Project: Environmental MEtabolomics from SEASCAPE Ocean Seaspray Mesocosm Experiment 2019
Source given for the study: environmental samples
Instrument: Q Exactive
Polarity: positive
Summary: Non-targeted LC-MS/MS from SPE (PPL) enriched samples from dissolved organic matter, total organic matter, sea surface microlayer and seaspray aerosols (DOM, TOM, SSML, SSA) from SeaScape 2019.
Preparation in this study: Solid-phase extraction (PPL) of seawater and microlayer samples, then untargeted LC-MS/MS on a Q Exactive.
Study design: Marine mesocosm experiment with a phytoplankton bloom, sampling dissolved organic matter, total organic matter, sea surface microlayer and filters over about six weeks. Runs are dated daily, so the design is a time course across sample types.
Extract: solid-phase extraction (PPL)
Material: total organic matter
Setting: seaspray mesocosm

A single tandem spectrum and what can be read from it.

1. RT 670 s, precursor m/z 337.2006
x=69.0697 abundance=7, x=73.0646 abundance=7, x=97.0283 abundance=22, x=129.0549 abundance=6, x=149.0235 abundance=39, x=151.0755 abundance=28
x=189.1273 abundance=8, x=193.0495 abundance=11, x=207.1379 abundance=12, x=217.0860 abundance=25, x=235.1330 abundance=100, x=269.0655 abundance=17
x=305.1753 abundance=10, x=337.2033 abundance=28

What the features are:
1 (337.2006): Ion formula C19H29O5+; adduct and structure open.
Peak assignments: 337.2033 = C19H29O5+ precursor; 305.1753 = C18H25O4+; 235.1330 = C14H19O3+; 207.1379 = C13H19O2+; 193.0495 = C10H9O4+; 189.1273 = C13H17O+; 151.0755 = C9H11O2+; 149.0235 = C8H5O3+; 129.0549 = C6H9O3+; 97.0283 = C5H5O2+; 73.0646 = C4H9O+; 69.0697 = C5H9+
